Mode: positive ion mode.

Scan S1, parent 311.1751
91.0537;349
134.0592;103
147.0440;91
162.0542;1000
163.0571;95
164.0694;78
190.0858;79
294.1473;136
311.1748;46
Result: Composition C19H23N2O2+; not identified further. Estimated probability 1.00. It comes off at 217 s.
Peaks: 311.1748 C19H23N2O2+ (precursor); 294.1473 C19H20NO2+; 190.0858 C11H12NO2+; 164.0694 C9H10NO2+; 162.0542 C9H8NO2+; 147.0440 C9H7O2+; 134.0592 C8H8NO+; 91.0537 C7H7+

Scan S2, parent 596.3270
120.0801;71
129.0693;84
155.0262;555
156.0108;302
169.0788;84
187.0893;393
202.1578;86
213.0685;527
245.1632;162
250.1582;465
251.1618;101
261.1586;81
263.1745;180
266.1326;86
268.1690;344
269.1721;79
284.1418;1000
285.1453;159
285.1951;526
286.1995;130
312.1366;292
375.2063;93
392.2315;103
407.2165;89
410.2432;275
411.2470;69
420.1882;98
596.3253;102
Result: Likely formula C32H45N5O4S ([M+H]+, ion C32H46N5O4S+). Estimated probability 0.95. It comes off at 262 s.
Peaks: 596.3253 C32H46N5O4S+ (precursor); 420.1882 C24H26N3O4+; 407.2165 C26H31O4+; 285.1951 C18H25N2O+; 263.1745 C15H23N2O2+; 261.1586 C15H21N2O2+; 250.1582 C18H20N+; 245.1632 C15H21N2O+; 202.1578 C14H20N+; 187.0893 C8H15N2OS+; 169.0788 C8H13N2S+; 156.0108 C6H6NO2S+; 155.0262 C6H7N2OS+; 129.0693 C10H9+; 120.0801 C8H10N+
Chance of each structure for C32H45N5O4S [M+H]+: CC(C)C(NC(=O)N(C)Cc1csc(C(C)(C)O)n1)C(=O)NC(Cc1ccccc1)CC(O)C(N)Cc1ccccc1 (0.55); CC(C)C1=NC(CN(C)C(=O)NC(C(=O)NC(Cc2ccccc2)CC(O)C(N)Cc2ccccc2)C(C)C)=CS1=O (0.04); CC(C)c1scc(CN(C)C(=O)NC(C(=O)NC(Cc2ccccc2)CC(O)C(N)Cc2ccccc2)C(C)C)[n+]1[O-] (0.03); something else (0.38)

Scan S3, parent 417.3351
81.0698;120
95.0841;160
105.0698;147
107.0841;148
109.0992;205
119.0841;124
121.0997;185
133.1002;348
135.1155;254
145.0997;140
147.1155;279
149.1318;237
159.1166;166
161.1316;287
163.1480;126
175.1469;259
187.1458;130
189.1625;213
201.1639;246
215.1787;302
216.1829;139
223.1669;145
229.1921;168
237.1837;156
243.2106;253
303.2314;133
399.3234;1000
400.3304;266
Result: Composition C27H45O3+; not identified further. Estimated probability 1.00. It comes off at 414 s.
Peaks: 400.3304 C27H44O2+•; 399.3234 C27H43O2+; 303.2314 C20H31O2+; 237.1837 C15H25O2+; 229.1921 C17H25+; 223.1669 C14H23O2+; 215.1787 C16H23+; 189.1625 C14H21+; 187.1458 C14H19+; 175.1469 C13H19+; 161.1316 C12H17+; 159.1166 C12H15+; 149.1318 C11H17+; 147.1155 C11H15+; 145.0997 C11H13+; 135.1155 C10H15+; 133.1002 C10H13+; 121.0997 C9H13+; 119.0841 C9H11+; 107.0841 C8H11+; 105.0698 C8H9+; 95.0841 C7H11+; 81.0698 C6H9+

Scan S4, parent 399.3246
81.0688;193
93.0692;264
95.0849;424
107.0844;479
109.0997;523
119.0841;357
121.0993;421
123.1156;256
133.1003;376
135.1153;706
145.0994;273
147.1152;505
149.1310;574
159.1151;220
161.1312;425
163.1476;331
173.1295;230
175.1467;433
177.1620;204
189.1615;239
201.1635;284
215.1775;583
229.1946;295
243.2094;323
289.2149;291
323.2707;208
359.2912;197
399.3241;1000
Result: Level 3: related to the [M+H-2H2O]+ ion of 5beta-Cholestane-3alpha,7alpha,26-triol, CC(CO)CCCC(C)C1CCC2C3C(O)CC4CC(O)CCC4(C)C3CCC12C, with +O -H2 (+13.9793 Da). That gives C27H43O2+. Probably CH2 oxidized to a carbonyl; the site is not known. The formula is firmer than the structure. Co-elutes with S3, which gives this ion as a fragment: possibly formed in the source. It comes off at 410 s.
Peaks: 399.3241 C27H43O2+ (precursor); 289.2149 C19H29O2+; 243.2094 C18H27+; 229.1946 C17H25+; 215.1775 C16H23+; 201.1635 C15H21+; 189.1615 C14H21+; 177.1620 C13H21+; 175.1467 C13H19+; 163.1476 C12H19+; 161.1312 C12H17+; 159.1151 C12H15+; 149.1310 C11H17+; 147.1152 C11H15+; 145.0994 C11H13+; 135.1153 C10H15+; 133.1003 C10H13+; 123.1156 C9H15+; 121.0993 C9H13+; 119.0841 C9H11+; 109.0997 C8H13+; 107.0844 C8H11+; 95.0849 C7H11+

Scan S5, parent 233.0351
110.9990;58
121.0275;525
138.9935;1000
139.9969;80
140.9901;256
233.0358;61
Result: Likely formula C13H9ClO2 ([M+H]+, ion C13H10ClO2+). Estimated probability 0.97. It comes off at 339 s.
Peaks: 233.0358 C13H10ClO2+ (precursor); 138.9935 C7H4ClO+; 121.0275 C7H5O2+; 110.9990 C6H4Cl+

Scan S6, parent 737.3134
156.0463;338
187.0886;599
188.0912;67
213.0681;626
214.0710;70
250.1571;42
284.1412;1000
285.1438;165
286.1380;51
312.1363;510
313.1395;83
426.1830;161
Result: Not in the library, but it fragments like Ritonavir (CC(C)c1nc(CN(C)C(=O)NC(C(=O)NC(Cc2ccccc2)CC(O)C(Cc2ccccc2)NC(=O)OCc2cncs2)C(C)C)cs1) offset by +15.9949 = +O. Formula C37H48N6O6S2, [M+H]+. Suggests an extra oxygen (hydroxylated or oxidized form). The scaffold is a hypothesis. It comes off at 311 s.
Peaks: 187.0886 C8H15N2OS+; 156.0463 C7H10NOS+

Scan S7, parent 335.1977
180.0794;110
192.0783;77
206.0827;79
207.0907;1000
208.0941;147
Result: Likely formula C19H22N6 ([M+H]+, ion C19H23N6+). Estimated probability 0.97. It comes off at 218 s.
Peaks: 207.0907 C14H11N2+; 192.0783 C14H10N+; 180.0794 C13H10N+
Chance of each structure for C19H22N6 [M+H]+: CCCCC(N)=NCc1ccc(-c2ccccc2-c2nn[nH]n2)cc1 (0.29); CN1CCN(Cc2ccc(-c3ccccc3-c3nn[nH]n3)cc2)CC1 (0.17); something else (0.54)

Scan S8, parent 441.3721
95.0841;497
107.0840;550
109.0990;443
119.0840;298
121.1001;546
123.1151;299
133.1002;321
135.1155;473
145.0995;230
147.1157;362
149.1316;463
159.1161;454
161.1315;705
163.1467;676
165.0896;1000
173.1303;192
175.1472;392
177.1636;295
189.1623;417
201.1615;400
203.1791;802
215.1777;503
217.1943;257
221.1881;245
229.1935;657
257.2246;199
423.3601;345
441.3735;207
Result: Composition C30H49O2+; not identified further. Estimated probability 1.00. It comes off at 433 s.
Peaks: 441.3735 C30H49O2+ (precursor); 423.3601 C30H47O+; 257.2246 C19H29+; 229.1935 C17H25+; 221.1881 C15H25O+; 217.1943 C16H25+; 215.1777 C16H23+; 203.1791 C15H23+; 201.1615 C15H21+; 189.1623 C14H21+; 175.1472 C13H19+; 173.1303 C13H17+; 165.0896 C10H13O2+; 163.1467 C12H19+; 161.1315 C12H17+; 159.1161 C12H15+; 149.1316 C11H17+; 147.1157 C11H15+; 145.0995 C11H13+; 135.1155 C10H15+; 133.1002 C10H13+; 123.1151 C9H15+; 121.1001 C9H13+; 119.0840 C9H11+; 107.0840 C8H11+; 95.0841 C7H11+

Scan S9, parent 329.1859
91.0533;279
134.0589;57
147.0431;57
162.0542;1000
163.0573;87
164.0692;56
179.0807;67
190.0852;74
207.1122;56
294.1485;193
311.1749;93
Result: labetalol, C19H24N2O3, [M+H]+, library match (level 2). SMILES CC(CCc1ccccc1)NCC(O)c1ccc(O)c(C(N)=O)c1. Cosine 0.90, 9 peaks. It comes off at 217 s.
Peaks: 311.1749 C19H23N2O2+; 294.1485 C19H20NO2+; 207.1122 C11H15N2O2+; 190.0852 C11H12NO2+; 179.0807 C9H11N2O2+; 164.0692 C9H10NO2+; 162.0542 C9H8NO2+; 147.0431 C9H7O2+; 134.0589 C8H8NO+; 91.0533 C7H7+ benzyl/tropylium

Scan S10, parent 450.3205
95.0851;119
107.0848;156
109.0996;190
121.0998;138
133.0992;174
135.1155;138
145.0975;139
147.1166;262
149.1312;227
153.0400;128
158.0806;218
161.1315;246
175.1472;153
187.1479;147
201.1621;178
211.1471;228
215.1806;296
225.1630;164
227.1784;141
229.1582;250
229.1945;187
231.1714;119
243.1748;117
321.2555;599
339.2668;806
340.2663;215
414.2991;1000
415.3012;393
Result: Neutral formula C26H43NO5 ([M+H]+); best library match glycodeoxycholic acid, SMILES CC(CCC(=O)NCC(=O)O)C1CCC2C3CCC4CC(O)CCC4(C)C3CC(O)C12C. No standard was run, so an isomer is possible. It comes off at 319 s.
Peaks: 414.2991 C26H40NO3+; 339.2668 C24H35O+; 321.2555 C24H33+; 231.1714 C16H23O+; 229.1945 C17H25+; 229.1582 C16H21O+; 227.1784 C17H23+; 225.1630 C17H21+; 211.1471 C16H19+; 201.1621 C15H21+; 175.1472 C13H19+; 161.1315 C12H17+; 158.0806 C7H12NO3+; 149.1312 C11H17+; 147.1166 C11H15+; 135.1155 C10H15+; 133.0992 C10H13+; 121.0998 C9H13+; 109.0996 C8H13+; 107.0848 C8H11+

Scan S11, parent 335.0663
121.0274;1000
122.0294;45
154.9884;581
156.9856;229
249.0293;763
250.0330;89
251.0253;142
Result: Likely formula C17H15ClO5 ([M+H]+, ion C17H16ClO5+). Likely class: Benzene and substituted derivatives. Estimated probability 0.99. It comes off at 300 s.
Peaks: 251.0253 C16H8ClO+; 249.0293 C13H10ClO3+; 154.9884 C7H4ClO2+; 121.0274 C7H5O2+
Chance of each structure for C17H15ClO5 [M+H]+: CC(C)(Oc1ccc(C(=O)c2ccc(Cl)c(O)c2)cc1)C(=O)O (in silico) (0.17); CC(C)(Oc1ccc(C(=O)c2ccc(Cl)cc2O)cc1)C(=O)O (in silico) (0.06); something else (0.77)

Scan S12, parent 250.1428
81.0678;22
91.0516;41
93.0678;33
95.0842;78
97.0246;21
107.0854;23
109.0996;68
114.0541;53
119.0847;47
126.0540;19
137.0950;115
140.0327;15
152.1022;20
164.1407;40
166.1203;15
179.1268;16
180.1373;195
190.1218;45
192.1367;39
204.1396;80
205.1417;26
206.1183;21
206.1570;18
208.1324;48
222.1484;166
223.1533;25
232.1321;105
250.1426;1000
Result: Composition C14H20NO3+; not identified further. Estimated probability 0.99. It comes off at 242 s.
Peaks: 250.1426 C14H20NO3+ (precursor); 232.1321 C14H18NO2+; 222.1484 C13H20NO2+; 208.1324 C12H18NO2+; 192.1367 C12H18NO+; 190.1218 C12H16NO+; 180.1373 C11H18NO+; 166.1203 C10H16NO+; 140.0327 C6H6NO3+; 137.0950 C9H13O+; 126.0540 C6H8NO2+; 119.0847 C9H11+; 114.0541 C5H8NO2+; 109.0996 C8H13+; 107.0854 C8H11+; 95.0842 C7H11+

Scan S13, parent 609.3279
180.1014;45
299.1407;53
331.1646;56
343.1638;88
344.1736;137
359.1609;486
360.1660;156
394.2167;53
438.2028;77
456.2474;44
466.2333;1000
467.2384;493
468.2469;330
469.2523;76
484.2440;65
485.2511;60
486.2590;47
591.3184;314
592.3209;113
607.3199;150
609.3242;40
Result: Likely formula C33H44N4O7 ([M+H]+, ion C33H45N4O7+). Estimated probability 0.96. It comes off at 233 s.
Peaks: 485.2511 C28H37O7+; 484.2440 C31H34NO4+; 466.2333 C31H32NO3+; 359.1609 C24H23O3+; 344.1736 C22H22N3O+; 343.1638 C19H23N2O4+; 299.1407 C22H19O+; 180.1014 C10H14NO2+

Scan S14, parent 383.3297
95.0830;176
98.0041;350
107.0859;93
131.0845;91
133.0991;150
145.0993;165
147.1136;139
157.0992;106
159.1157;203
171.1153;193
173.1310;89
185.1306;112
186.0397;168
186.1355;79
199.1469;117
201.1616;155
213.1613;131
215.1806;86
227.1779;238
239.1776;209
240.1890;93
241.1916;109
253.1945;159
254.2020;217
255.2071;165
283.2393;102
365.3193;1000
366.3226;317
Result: Composition C27H43O+; not identified further. Likely class: Steroids and steroid derivatives. Estimated probability 0.99. It comes off at 364 s.
Peaks: 365.3193 C27H41+; 283.2393 C21H31+; 255.2071 C19H27+; 254.2020 C19H26+•; 253.1945 C19H25+; 239.1776 C18H23+; 227.1779 C17H23+; 213.1613 C16H21+; 201.1616 C15H21+; 199.1469 C15H19+; 185.1306 C14H17+; 173.1310 C13H17+; 171.1153 C13H15+; 159.1157 C12H15+; 157.0992 C12H13+; 145.0993 C11H13+; 131.0845 C10H11+
Chance of each structure for C27H46O3 [M+H-2H2O]+: CC(C)=CCCC(C)C1CCC2C3C(O)CC4CC(O)CCC4(C)C3CC(O)C12C (0.23); something else (0.77)

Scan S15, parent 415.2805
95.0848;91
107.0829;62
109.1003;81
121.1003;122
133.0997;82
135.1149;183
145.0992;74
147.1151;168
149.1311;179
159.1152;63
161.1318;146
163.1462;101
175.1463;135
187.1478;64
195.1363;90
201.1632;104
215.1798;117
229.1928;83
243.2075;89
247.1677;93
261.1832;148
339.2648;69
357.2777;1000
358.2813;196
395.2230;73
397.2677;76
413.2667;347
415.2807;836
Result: Composition C24H40NaO4+; not identified further. Likely class: Steroids and steroid derivatives. Estimated probability 1.00. It comes off at 329 s.
Peaks: 415.2807 C24H40NaO4+ (precursor); 397.2677 C24H38NaO3+; 357.2777 C24H37O2+; 261.1832 C17H25O2+; 247.1677 C16H23O2+; 229.1928 C17H25+; 201.1632 C15H21+; 195.1363 C12H19O2+; 187.1478 C14H19+; 175.1463 C13H19+; 163.1462 C12H19+; 161.1318 C12H17+; 159.1152 C12H15+; 149.1311 C11H17+; 147.1151 C11H15+; 145.0992 C11H13+; 135.1149 C10H15+; 133.0997 C10H13+; 121.1003 C9H13+; 109.1003 C8H13+; 95.0848 C7H11+

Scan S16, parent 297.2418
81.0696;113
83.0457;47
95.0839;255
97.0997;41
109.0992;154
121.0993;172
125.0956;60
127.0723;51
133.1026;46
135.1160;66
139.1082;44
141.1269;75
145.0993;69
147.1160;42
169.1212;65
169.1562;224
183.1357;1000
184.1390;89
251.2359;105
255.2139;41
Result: Composition C18H33O3+; not identified further. Estimated probability 0.99. It comes off at 413 s.
Peaks: 251.2359 C17H31O+; 183.1357 C11H19O2+; 169.1212 C10H17O2+; 147.1160 C11H15+; 145.0993 C11H13+; 141.1269 C9H17O+; 135.1160 C10H15+; 125.0956 C8H13O+; 121.0993 C9H13+; 97.0997 C7H13+; 95.0839 C7H11+; 81.0696 C6H9+

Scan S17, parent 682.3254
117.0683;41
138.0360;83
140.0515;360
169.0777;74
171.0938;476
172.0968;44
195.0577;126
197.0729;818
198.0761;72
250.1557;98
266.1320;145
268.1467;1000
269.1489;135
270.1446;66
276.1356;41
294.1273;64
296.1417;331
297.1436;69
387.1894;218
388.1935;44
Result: Likely formula C35H47N5O7S ([M+H]+, ion C35H48N5O7S+). Estimated probability 0.92. It comes off at 342 s.
Peaks: 266.1320 C9H20N3O6+; 197.0729 C9H13N2OS+; 195.0577 C9H11N2OS+; 171.0938 C8H15N2S+; 169.0777 C8H13N2S+; 140.0515 C7H10NS+; 138.0360 C7H8NS+; 117.0683 C9H9+
Chance of each structure for C35H47N5O7S [M+H]+: CC(C)c1nc(CN(C)C(=O)NC(C(=O)NC(Cc2ccccc2)CC(O)C(Cc2ccccc2)NC(=O)OCC(=O)O)C(C)C)cs1 (in silico) (0.19); CC(C)c1nc(CN(C)C(=O)NC(C(=O)NC(Cc2ccccc2)C(O)CC(Cc2ccccc2)NC(=O)OCC(=O)O)C(C)C)cs1 (in silico) (0.04); something else (0.77)

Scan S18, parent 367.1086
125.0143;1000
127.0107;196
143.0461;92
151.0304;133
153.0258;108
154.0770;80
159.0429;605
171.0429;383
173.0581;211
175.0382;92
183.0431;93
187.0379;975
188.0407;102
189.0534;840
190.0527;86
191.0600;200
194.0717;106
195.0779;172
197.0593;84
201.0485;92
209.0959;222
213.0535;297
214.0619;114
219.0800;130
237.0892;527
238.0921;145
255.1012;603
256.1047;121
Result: Level 3: C22H19ClO3 | [M+H]+ | Atovaquone or isomer | O=C1C(=O)c2ccccc2C(O)=C1C1CCC(c2ccc(Cl)cc2)CC1 Could also be Oc1c(C2=CCC(c3ccc(Cl)cc3)CC2)c(O)c2ccccc2c1O. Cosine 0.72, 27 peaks. It comes off at 449 s.
Peaks: 255.1012 C16H15O3+; 237.0892 C16H13O2+; 219.0800 C16H11O+; 214.0619 C13H10O3+•; 213.0535 C13H9O3+; 197.0593 C13H9O2+; 194.0717 C14H10O+•; 189.0534 C11H9O3+; 187.0379 C11H7O3+; 183.0431 C12H7O2+; 173.0581 C11H9O2+; 171.0429 C11H7O2+; 159.0429 C10H7O2+; 151.0304 C9H8Cl+; 125.0143 C7H6Cl+

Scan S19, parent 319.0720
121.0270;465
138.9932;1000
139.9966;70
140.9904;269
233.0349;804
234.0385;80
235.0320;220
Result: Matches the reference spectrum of Fenofibric acid. Formula C17H15ClO4, ion [M+H]+, structure CC(C)(Oc1ccc(C(=O)c2ccc(Cl)cc2)cc1)C(=O)O. No standard was run, so an isomer is possible. It comes off at 338 s.
Peaks: 233.0349 C13H10ClO2+; 138.9932 C7H4ClO+; 121.0270 C7H5O2+

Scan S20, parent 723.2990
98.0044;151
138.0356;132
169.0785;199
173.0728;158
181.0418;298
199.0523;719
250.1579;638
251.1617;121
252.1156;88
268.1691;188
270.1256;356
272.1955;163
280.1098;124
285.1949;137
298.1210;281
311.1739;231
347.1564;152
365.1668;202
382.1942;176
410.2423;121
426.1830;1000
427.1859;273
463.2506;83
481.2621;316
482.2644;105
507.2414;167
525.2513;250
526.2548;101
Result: Likely formula C36H46N6O6S2 ([M+H]+, ion C36H47N6O6S2+). Likely class: Carboxylic acids and derivatives. Estimated probability 0.97. It comes off at 298 s.
Peaks: 285.1949 C18H25N2O+; 272.1955 C13H26N3O3+; 181.0418 C8H9N2OS+; 173.0728 C7H13N2OS+; 169.0785 C8H13N2S+; 138.0356 C7H8NS+; 98.0044 C4H4NS+
Chance of each structure for C36H46N6O6S2 [M+H]+: CC(C)c1nc(CN(O)C(=O)NC(C(=O)NC(Cc2ccccc2)CC(O)C(Cc2ccccc2)NC(=O)OCc2cncs2)C(C)C)cs1 (0.22); CC(C)C(NC(=O)NCc1csc(C(C)(C)O)n1)C(=O)NC(Cc1ccccc1)CC(O)C(Cc1ccccc1)NC(=O)OCc1cncs1 (in silico) (0.14); something else (0.64)

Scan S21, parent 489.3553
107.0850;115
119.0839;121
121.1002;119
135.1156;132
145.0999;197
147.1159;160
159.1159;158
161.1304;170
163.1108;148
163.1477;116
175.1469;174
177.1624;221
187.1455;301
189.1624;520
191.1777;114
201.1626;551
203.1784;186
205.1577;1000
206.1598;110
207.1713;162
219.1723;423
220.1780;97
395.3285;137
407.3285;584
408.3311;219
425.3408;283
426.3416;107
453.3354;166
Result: C30H48O5, [M+H]+: euscaphic acid or an isomer (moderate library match). CC1CCC2(C(=O)O)CCC3(C)C(=CCC4C5(C)CC(O)C(O)C(C)(C)C5CCC43C)C2C1(C)O Could also be arjunic acid (CC1(C)CCC2(C(=O)O)CCC3(C)C(=CCC4C5(C)CC(O)C(O)C(C)(C)C5CCC43C)C2C1O). It comes off at 323 s.
Peaks: 425.3408 C29H45O2+; 407.3285 C29H43O+; 219.1723 C15H23O+; 205.1577 C14H21O+; 201.1626 C15H21+; 191.1777 C14H23+; 189.1624 C14H21+; 187.1455 C14H19+; 177.1624 C13H21+; 175.1469 C13H19+; 163.1108 C11H15O+; 161.1304 C12H17+; 159.1159 C12H15+; 147.1159 C11H15+; 145.0999 C11H13+; 135.1156 C10H15+; 121.1002 C9H13+; 119.0839 C9H11+; 107.0850 C8H11+

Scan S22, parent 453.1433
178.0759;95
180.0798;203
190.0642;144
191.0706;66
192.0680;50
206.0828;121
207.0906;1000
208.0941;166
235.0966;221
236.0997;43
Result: Composition C22H22ClN6O3+; not identified further. Estimated probability 0.93. It comes off at 247 s.
Peaks: 190.0642 C14H8N+; 180.0798 C13H10N+

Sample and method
Sample origin: Homo sapiens
Mass spectrometer: maXis
Preparation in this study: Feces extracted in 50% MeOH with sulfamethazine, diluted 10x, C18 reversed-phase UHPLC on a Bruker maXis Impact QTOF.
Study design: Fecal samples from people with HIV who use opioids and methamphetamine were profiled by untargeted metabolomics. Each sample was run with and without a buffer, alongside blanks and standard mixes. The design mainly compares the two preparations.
Extract: 50% methanol
Material: feces
Clinical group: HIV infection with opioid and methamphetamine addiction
Method: C18 RP-UHPLC, Bruker maXis Impact
Treatment: no buffer
Study: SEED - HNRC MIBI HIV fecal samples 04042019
